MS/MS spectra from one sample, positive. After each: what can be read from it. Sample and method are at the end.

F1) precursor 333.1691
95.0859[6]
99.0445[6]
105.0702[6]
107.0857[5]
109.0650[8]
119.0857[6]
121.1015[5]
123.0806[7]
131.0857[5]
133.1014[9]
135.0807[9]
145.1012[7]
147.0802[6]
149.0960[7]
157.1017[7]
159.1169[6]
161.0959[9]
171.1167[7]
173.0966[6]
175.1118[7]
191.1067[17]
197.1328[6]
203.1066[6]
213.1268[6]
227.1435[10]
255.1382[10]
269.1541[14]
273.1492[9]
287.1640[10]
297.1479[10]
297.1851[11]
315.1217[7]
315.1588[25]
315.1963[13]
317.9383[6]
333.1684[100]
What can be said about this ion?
No confident match or formula. It comes off at 375 s.

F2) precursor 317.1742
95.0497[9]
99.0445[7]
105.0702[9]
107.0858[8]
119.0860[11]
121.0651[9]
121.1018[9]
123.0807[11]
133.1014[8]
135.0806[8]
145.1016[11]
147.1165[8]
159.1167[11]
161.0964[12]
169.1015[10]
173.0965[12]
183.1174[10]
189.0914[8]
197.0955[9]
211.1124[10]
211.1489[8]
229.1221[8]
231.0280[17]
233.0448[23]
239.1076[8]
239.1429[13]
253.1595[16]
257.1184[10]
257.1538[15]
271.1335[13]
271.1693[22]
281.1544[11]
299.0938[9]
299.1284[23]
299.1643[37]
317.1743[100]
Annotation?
Composition C19H25O4+; not identified further. (p = 0.98). It comes off at 387 s.
Peak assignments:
  317.1743 C19H25O4+ precursor
  299.1643 C19H23O3+ (loss of H2O)
  281.1544 C19H21O2+ (loss of 2 H2O)
  271.1693 C18H23O2+ (loss of CH2O2)
  271.1335 C17H19O3+ (loss of C2H6O)
  257.1538 C17H21O2+ (loss of C2H4O2)
  257.1184 C16H17O3+ (loss of C3H8O)
  253.1595 C18H21O+ (loss of CH2O2 + H2O)
  239.1429 C17H19O+ (loss of C2H6O3)
  239.1076 C16H15O2+ (loss of C3H10O2)
  229.1221 C15H17O2+ (loss of C4H8O2)
  211.1489 C16H19+
  211.1124 C15H15O+
  189.0914 C12H13O2+
  183.1174 C14H15+
  173.0965 C12H13O+
  169.1015 C13H13+
  161.0964 C11H13O+
  147.1165 C11H15+
  123.0807 C8H11O+
  121.0651 C8H9O+
  119.0860 C9H11+
  107.0858 C8H11+
  105.0702 C8H9+
  99.0445 C5H7O2+
  95.0497 C6H7O+

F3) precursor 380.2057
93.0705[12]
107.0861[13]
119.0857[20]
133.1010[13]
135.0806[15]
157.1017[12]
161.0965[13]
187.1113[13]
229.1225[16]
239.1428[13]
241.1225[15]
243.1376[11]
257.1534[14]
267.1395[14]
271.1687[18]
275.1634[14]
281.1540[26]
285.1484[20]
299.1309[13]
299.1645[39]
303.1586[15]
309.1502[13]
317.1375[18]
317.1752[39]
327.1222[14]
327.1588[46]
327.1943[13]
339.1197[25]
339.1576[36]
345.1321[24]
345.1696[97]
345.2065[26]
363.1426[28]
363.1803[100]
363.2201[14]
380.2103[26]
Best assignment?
Likely formula C20H26O6 ([M+NH4]+, ion C20H30NO6+). (p = 0.95). It comes off at 380 s.
Peak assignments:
  380.2103 C20H30NO6+ precursor
  363.1803 C20H27O6+ (loss of NH3)
  345.1696 C20H25O5+ (loss of H2O + NH3)
  317.1752 C19H25O4+ (loss of CH5NO2)
  309.1502 C20H21O3+ (loss of H9NO3)
  299.1645 C19H23O3+ (loss of CH7NO3)
  285.1484 C18H21O3+ (loss of C2H9NO3)
  281.1540 C19H21O2+ (loss of CH9NO4)
  267.1395 C18H19O2+
  257.1534 C17H21O2+
  243.1376 C16H19O2+
  239.1428 C17H19O+
  229.1225 C15H17O2+
  187.1113 C13H15O+
  161.0965 C11H13O+
  157.1017 C12H13+
  119.0857 C9H11+
  107.0861 C8H11+
  93.0705 C7H9+

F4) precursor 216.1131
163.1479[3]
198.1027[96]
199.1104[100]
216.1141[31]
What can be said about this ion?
Likely formula C12H13N3O ([M+H]+, ion C12H14N3O+). (p = 0.95). It comes off at 403 s.
Peak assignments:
  216.1141 C12H14N3O+ precursor
  199.1104 C12H13N3+•
  198.1027 C12H12N3+ (loss of H2O)

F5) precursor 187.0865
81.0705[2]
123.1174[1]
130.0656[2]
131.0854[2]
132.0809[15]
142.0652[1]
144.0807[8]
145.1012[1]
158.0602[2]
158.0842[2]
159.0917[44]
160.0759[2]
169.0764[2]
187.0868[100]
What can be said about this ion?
Likely formula C11H10N2O ([M+H]+, ion C11H11N2O+). (p = 0.93). It comes off at 372 s.
Peak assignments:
  187.0868 C11H11N2O+ precursor
  169.0764 C11H9N2+ (loss of H2O)
  160.0759 C10H10NO+ (loss of HCN)
  159.0917 C10H11N2+ (loss of CO)
  158.0602 C10H8NO+ (loss of CH3N)
  144.0807 C10H10N+ (loss of HNCO)
  132.0809 C9H10N+ (loss of C2HNO)
  130.0656 C9H8N+ (loss of C2H3NO)

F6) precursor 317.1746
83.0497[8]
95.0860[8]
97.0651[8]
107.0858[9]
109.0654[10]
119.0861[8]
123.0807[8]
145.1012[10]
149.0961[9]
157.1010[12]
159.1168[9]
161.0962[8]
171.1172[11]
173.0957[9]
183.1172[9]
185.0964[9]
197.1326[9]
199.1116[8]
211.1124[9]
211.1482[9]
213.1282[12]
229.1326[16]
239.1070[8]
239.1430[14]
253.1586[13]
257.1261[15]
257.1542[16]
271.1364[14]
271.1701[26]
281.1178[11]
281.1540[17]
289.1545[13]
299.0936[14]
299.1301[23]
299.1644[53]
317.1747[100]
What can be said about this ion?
Composition C19H25O4+; not identified further. (p = 0.99). It comes off at 367 s.
Peak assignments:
  317.1747 C19H25O4+ precursor
  299.1644 C19H23O3+ (loss of H2O)
  281.1540 C19H21O2+ (loss of 2 H2O)
  271.1701 C18H23O2+ (loss of CH2O2)
  257.1542 C17H21O2+ (loss of C2H4O2)
  253.1586 C18H21O+ (loss of CH2O2 + H2O)
  239.1430 C17H19O+ (loss of C2H6O3)
  239.1070 C16H15O2+ (loss of C3H10O2)
  213.1282 C15H17O+
  211.1482 C16H19+
  211.1124 C15H15O+
  199.1116 C14H15O+
  197.1326 C15H17+
  185.0964 C13H13O+
  183.1172 C14H15+
  173.0957 C12H13O+
  171.1172 C13H15+
  161.0962 C11H13O+
  157.1010 C12H13+
  149.0961 C10H13O+
  123.0807 C8H11O+
  119.0861 C9H11+
  109.0654 C7H9O+
  107.0858 C8H11+
  97.0651 C6H9O+
  95.0860 C7H11+
  83.0497 C5H7O+

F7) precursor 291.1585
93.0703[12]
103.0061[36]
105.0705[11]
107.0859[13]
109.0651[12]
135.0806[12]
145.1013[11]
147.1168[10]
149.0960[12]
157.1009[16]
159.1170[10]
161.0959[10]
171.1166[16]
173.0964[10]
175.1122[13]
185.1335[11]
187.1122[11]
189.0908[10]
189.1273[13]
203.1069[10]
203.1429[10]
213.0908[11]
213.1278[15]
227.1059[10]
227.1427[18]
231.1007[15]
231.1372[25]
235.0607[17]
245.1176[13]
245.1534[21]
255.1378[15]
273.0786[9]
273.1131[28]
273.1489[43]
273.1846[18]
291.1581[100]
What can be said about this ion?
Composition C17H23O4+; not identified further. (p = 1.00). It comes off at 393 s.
Peak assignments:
  291.1581 C17H23O4+ precursor
  273.1489 C17H21O3+ (loss of H2O)
  255.1378 C17H19O2+ (loss of 2 H2O)
  245.1534 C16H21O2+ (loss of CH2O2)
  245.1176 C15H17O3+ (loss of C2H6O)
  227.1427 C16H19O+ (loss of CH2O2 + H2O)
  213.1278 C15H17O+ (loss of C2H6O3)
  213.0908 C14H13O2+ (loss of C3H10O2)
  203.1429 C14H19O+ (loss of C3H4O3)
  203.1069 C13H15O2+ (loss of C4H8O2)
  189.1273 C13H17O+
  189.0908 C12H13O2+
  187.1122 C13H15O+
  185.1335 C14H17+
  175.1122 C12H15O+
  173.0964 C12H13O+
  171.1166 C13H15+
  161.0959 C11H13O+
  157.1009 C12H13+
  149.0960 C10H13O+
  147.1168 C11H15+
  109.0651 C7H9O+
  107.0859 C8H11+
  105.0705 C8H9+
  93.0703 C7H9+

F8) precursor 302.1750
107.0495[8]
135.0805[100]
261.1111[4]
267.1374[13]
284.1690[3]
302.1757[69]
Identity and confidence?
Composition C18H24NO3+; not identified further. Class: Benzene and substituted derivatives. (p = 1.00). It comes off at 352 s.
Peak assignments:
  302.1757 C18H24NO3+ precursor
  107.0495 C7H7O+

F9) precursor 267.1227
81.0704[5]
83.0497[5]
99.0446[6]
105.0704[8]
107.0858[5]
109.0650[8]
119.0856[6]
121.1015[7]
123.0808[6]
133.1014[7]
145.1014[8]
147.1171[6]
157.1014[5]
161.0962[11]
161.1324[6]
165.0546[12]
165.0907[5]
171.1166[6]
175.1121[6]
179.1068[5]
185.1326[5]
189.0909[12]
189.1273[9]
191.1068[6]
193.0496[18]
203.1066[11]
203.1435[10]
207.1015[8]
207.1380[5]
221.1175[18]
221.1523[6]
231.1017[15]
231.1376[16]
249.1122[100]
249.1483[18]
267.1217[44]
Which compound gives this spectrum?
Composition C14H19O5+; not identified further. (p = 0.98). It comes off at 356 s.
Peak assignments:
  267.1217 C14H19O5+ precursor
  249.1122 C14H17O4+ (loss of H2O)
  231.1017 C14H15O3+ (loss of 2 H2O)
  221.1175 C13H17O3+ (loss of CH2O2)
  207.1015 C12H15O3+ (loss of C2H4O2)
  203.1066 C13H15O2+ (loss of CH2O2 + H2O)
  193.0496 C10H9O4+ (loss of C4H10O)
  191.1068 C12H15O2+ (loss of C2H4O3)
  189.1273 C13H17O+ (loss of CH2O4)
  189.0909 C12H13O2+ (loss of C2H6O3)
  179.1068 C11H15O2+ (loss of C3H4O3)
  175.1121 C12H15O+ (loss of C2H4O4)
  171.1166 C13H15+ (loss of CH4O5)
  165.0907 C10H13O2+
  165.0546 C9H9O3+
  161.1324 C12H17+
  161.0962 C11H13O+
  157.1014 C12H13+
  147.1171 C11H15+
  123.0808 C8H11O+
  119.0856 C9H11+
  109.0650 C7H9O+
  107.0858 C8H11+
  105.0704 C8H9+
  99.0446 C5H7O2+
  83.0497 C5H7O+
  81.0704 C6H9+

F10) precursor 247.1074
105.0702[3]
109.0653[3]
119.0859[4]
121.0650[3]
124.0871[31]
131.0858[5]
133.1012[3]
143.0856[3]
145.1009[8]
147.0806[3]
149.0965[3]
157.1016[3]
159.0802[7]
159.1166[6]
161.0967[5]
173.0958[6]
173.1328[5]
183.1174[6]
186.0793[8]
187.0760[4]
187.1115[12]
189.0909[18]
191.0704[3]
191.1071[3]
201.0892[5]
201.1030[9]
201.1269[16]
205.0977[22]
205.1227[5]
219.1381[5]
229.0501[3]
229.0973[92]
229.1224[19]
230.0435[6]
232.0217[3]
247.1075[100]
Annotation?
Likely formula C13H14N2O3 ([M+H]+, ion C13H15N2O3+). (p = 0.93). It comes off at 383 s.
Peak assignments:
  247.1075 C13H15N2O3+ precursor
  229.0973 C13H13N2O2+ (loss of H2O)
  205.0977 C11H13N2O2+ (loss of C2H2O)
  201.1030 C12H13N2O+ (loss of CH2O2)
  189.0909 C12H13O2+ (loss of CH2N2O)
  187.0760 C12H11O2+ (loss of CH4N2O)
  173.0958 C12H13O+ (loss of CH2N2O2)
  161.0967 C11H13O+ (loss of C2H2N2O2)
  159.0802 C11H11O+ (loss of C2H4N2O2)
  131.0858 C10H11+

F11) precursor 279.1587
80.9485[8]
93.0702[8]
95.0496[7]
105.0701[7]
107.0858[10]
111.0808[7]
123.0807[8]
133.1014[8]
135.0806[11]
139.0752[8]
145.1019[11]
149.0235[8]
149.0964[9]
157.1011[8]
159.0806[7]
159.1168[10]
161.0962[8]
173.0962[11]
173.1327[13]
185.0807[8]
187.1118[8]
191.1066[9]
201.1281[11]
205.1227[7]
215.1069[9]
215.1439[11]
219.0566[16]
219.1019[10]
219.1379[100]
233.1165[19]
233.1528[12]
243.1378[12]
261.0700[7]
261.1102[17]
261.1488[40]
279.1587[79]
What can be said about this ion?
Likely formula C16H22O4 ([M+H]+, ion C16H23O4+). (p = 0.80). It comes off at 365 s.
Peak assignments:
  279.1587 C16H23O4+ precursor
  261.1488 C16H21O3+ (loss of H2O)
  243.1378 C16H19O2+ (loss of 2 H2O)
  219.1379 C14H19O2+ (loss of C2H4O2)
  219.1019 C13H15O3+ (loss of C3H8O)
  215.1439 C15H19O+ (loss of CH2O2 + H2O)
  215.1069 C14H15O2+ (loss of C2H8O2)
  205.1227 C13H17O2+ (loss of C3H6O2)
  201.1281 C14H17O+ (loss of C2H6O3)
  191.1066 C12H15O2+ (loss of C4H8O2)
  187.1118 C13H15O+ (loss of C3H8O3)
  185.0807 C9H13O4+ (loss of C7H10)
  173.1327 C13H17+
  173.0962 C12H13O+
  161.0962 C11H13O+
  159.0806 C11H11O+
  157.1011 C12H13+
  149.0964 C10H13O+
  149.0235 C8H5O3+
  139.0752 C8H11O2+
  123.0807 C8H11O+
  111.0808 C7H11O+
  107.0858 C8H11+
  105.0701 C8H9+
  95.0496 C6H7O+
  93.0702 C7H9+

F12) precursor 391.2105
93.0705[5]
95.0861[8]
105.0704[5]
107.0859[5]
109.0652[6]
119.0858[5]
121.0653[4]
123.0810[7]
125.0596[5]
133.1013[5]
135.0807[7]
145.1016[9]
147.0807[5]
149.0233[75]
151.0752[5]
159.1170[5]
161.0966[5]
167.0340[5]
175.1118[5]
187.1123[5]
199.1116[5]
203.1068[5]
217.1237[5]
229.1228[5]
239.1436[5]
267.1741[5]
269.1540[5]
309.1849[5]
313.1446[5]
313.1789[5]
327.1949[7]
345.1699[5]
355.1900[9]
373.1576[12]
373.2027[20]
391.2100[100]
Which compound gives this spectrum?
Unknown. It comes off at 392 s.

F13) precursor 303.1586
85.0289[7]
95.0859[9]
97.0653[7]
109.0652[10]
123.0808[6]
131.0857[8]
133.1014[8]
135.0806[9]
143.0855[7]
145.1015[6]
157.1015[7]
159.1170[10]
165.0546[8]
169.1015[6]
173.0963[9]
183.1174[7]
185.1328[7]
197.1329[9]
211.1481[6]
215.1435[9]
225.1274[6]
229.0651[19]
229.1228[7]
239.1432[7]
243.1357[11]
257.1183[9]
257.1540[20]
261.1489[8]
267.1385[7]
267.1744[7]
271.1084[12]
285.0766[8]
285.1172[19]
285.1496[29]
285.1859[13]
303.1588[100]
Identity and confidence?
Composition C18H23O4+; not identified further. (p = 0.99). It comes off at 401 s.
Peak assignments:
  303.1588 C18H23O4+ precursor
  285.1496 C18H21O3+ (loss of H2O)
  267.1385 C18H19O2+ (loss of 2 H2O)
  261.1489 C16H21O3+ (loss of C2H2O)
  257.1540 C17H21O2+ (loss of CH2O2)
  257.1183 C16H17O3+ (loss of C2H6O)
  239.1432 C17H19O+ (loss of CH2O2 + H2O)
  229.1228 C15H17O2+ (loss of C3H6O2)
  225.1274 C16H17O+ (loss of C2H6O3)
  215.1435 C15H19O+ (loss of C3H4O3)
  211.1481 C16H19+ (loss of C2H4O4)
  197.1329 C15H17+
  185.1328 C14H17+
  183.1174 C14H15+
  173.0963 C12H13O+
  169.1015 C13H13+
  165.0546 C9H9O3+
  157.1015 C12H13+
  143.0855 C11H11+
  131.0857 C10H11+
  123.0808 C8H11O+
  109.0652 C7H9O+
  97.0653 C6H9O+
  95.0859 C7H11+
  85.0289 C4H5O2+

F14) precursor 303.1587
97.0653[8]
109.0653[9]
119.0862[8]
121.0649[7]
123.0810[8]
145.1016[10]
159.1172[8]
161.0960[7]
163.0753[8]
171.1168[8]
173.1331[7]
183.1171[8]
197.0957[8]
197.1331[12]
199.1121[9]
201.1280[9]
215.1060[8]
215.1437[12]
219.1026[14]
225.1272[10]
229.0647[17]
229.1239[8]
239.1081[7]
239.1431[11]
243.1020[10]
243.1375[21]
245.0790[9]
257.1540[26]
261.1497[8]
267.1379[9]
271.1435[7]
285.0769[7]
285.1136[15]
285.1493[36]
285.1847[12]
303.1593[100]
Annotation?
Composition C18H23O4+; not identified further. (p = 0.98). It comes off at 371 s.
Peak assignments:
  303.1593 C18H23O4+ precursor
  285.1493 C18H21O3+ (loss of H2O)
  267.1379 C18H19O2+ (loss of 2 H2O)
  261.1497 C16H21O3+ (loss of C2H2O)
  257.1540 C17H21O2+ (loss of CH2O2)
  243.1020 C15H15O3+ (loss of C3H8O)
  239.1431 C17H19O+ (loss of CH2O2 + H2O)
  239.1081 C16H15O2+ (loss of C2H8O2)
  225.1272 C16H17O+ (loss of C2H6O3)
  219.1026 C13H15O3+ (loss of C5H8O)
  215.1437 C15H19O+ (loss of C3H4O3)
  201.1280 C14H17O+
  199.1121 C14H15O+
  197.1331 C15H17+
  197.0957 C14H13O+
  183.1171 C14H15+
  173.1331 C13H17+
  171.1168 C13H15+
  163.0753 C10H11O2+
  161.0960 C11H13O+
  123.0810 C8H11O+
  121.0649 C8H9O+
  119.0862 C9H11+
  109.0653 C7H9O+
  97.0653 C6H9O+

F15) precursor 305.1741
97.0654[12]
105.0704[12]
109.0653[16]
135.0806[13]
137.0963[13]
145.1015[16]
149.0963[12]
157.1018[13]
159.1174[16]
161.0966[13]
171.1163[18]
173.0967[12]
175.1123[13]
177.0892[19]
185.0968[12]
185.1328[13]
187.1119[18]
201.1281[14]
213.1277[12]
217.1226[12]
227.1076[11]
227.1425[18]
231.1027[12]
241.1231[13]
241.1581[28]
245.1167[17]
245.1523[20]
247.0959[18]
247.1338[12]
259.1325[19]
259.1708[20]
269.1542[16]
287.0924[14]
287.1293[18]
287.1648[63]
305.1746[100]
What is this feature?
Composition C18H25O4+; not identified further. (p = 0.99). It comes off at 389 s.
Peak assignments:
  305.1746 C18H25O4+ precursor
  287.1648 C18H23O3+ (loss of H2O)
  269.1542 C18H21O2+ (loss of 2 H2O)
  259.1708 C17H23O2+ (loss of CH2O2)
  259.1325 C16H19O3+ (loss of C2H6O)
  247.1338 C15H19O3+ (loss of C3H6O)
  241.1231 C16H17O2+ (loss of C2H8O2)
  231.1027 C14H15O3+ (loss of C4H10O)
  227.1076 C15H15O2+ (loss of C3H10O2)
  217.1226 C14H17O2+ (loss of C4H8O2)
  213.1277 C15H17O+ (loss of C3H8O3)
  201.1281 C14H17O+
  187.1119 C13H15O+
  185.1328 C14H17+
  185.0968 C13H13O+
  175.1123 C12H15O+
  173.0967 C12H13O+
  171.1163 C13H15+
  161.0966 C11H13O+
  157.1018 C12H13+
  149.0963 C10H13O+
  137.0963 C9H13O+
  109.0653 C7H9O+
  105.0704 C8H9+
  97.0654 C6H9O+

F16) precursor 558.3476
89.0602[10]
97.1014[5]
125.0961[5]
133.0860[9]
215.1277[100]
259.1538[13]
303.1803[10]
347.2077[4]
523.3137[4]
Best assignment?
Likely formula C25H48O12 ([M+NH4]+, ion C25H52NO12+). (p = 1.00). It comes off at 400 s.
Structure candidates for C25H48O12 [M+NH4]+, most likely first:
  O=C(O)CCCCCCCC(=O)OCCOCCOCCOCCOCCOCCOCCOCCO (in silico) (13%)
  O=C(CCCCCCCC(=O)OCCOCCOCCOCCO)OCCOCCOCCOCCO (in silico) (9%)
  none of these (78%)
Peak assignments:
  523.3137 C25H47O11+ (loss of H2O + NH3)
  303.1803 C15H27O6+
  259.1538 C13H23O5+
  215.1277 C11H19O4+
  125.0961 C8H13O+
  97.1014 C7H13+
  89.0602 C4H9O2+

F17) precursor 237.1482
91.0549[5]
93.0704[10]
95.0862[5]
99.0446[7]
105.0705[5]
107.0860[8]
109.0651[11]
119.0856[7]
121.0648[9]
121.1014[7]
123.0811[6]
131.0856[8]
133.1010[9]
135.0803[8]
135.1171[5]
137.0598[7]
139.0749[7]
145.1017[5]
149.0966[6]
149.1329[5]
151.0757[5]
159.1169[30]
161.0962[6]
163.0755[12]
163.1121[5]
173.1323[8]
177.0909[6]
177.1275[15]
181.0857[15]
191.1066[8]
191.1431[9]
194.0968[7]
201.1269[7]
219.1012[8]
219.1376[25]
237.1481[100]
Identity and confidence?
Likely formula C14H20O3 ([M+H]+, ion C14H21O3+). (p = 0.89). It comes off at 362 s.
Peak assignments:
  237.1481 C14H21O3+ precursor
  219.1376 C14H19O2+ (loss of H2O)
  201.1269 C14H17O+ (loss of 2 H2O)
  191.1431 C13H19O+ (loss of CH2O2)
  191.1066 C12H15O2+ (loss of C2H6O)
  181.0857 C10H13O3+ (loss of C4H8)
  177.1275 C12H17O+ (loss of C2H4O2)
  177.0909 C11H13O2+ (loss of C3H8O)
  173.1323 C13H17+ (loss of CH2O2 + H2O)
  163.1121 C11H15O+ (loss of C3H6O2)
  163.0755 C10H11O2+ (loss of C4H10O)
  161.0962 C11H13O+ (loss of C3H8O2)
  151.0757 C9H11O2+ (loss of C5H10O)
  149.1329 C11H17+ (loss of C3H4O3)
  149.0966 C10H13O+ (loss of C4H8O2)
  139.0749 C8H11O2+ (loss of C6H10O)
  137.0598 C8H9O2+
  135.1171 C10H15+
  131.0856 C10H11+
  123.0811 C8H11O+
  121.0648 C8H9O+
  119.0856 C9H11+
  109.0651 C7H9O+
  107.0860 C8H11+
  105.0705 C8H9+
  99.0446 C5H7O2+
  95.0862 C7H11+
  93.0704 C7H9+
  91.0549 C7H7+

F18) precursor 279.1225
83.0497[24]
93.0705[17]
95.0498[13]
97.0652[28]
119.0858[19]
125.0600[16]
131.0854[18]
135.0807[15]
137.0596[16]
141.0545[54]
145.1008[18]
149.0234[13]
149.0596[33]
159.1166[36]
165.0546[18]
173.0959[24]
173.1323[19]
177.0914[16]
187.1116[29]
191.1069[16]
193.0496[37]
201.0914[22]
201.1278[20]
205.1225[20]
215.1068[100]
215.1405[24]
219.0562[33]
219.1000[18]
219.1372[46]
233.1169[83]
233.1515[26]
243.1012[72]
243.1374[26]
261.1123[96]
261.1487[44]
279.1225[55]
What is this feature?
Composition C15H19O5+; not identified further. (p = 1.00). It comes off at 378 s.
Peak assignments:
  279.1225 C15H19O5+ precursor
  261.1123 C15H17O4+ (loss of H2O)
  243.1012 C15H15O3+ (loss of 2 H2O)
  233.1169 C14H17O3+ (loss of CH2O2)
  215.1068 C14H15O2+ (loss of CH2O2 + H2O)
  205.1225 C13H17O2+ (loss of C2H2O3)
  201.1278 C14H17O+ (loss of CH2O4)
  201.0914 C13H13O2+ (loss of C2H6O3)
  193.0496 C10H9O4+ (loss of C5H10O)
  191.1069 C12H15O2+ (loss of C3H4O3)
  187.1116 C13H15O+ (loss of C2H4O4)
  177.0914 C11H13O2+
  173.1323 C13H17+
  173.0959 C12H13O+
  165.0546 C9H9O3+
  149.0596 C9H9O2+
  149.0234 C8H5O3+
  141.0545 C7H9O3+
  137.0596 C8H9O2+
  131.0854 C10H11+
  125.0600 C7H9O2+
  119.0858 C9H11+
  97.0652 C6H9O+
  95.0498 C6H7O+
  93.0705 C7H9+
  83.0497 C5H7O+

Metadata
Source given for the study: environmental samples
Acquired on: Q Exactive
Preparation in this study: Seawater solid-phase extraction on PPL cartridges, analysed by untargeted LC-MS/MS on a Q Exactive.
Extract: PPL solid-phase extraction
Material: coastal sea water DOM
Study: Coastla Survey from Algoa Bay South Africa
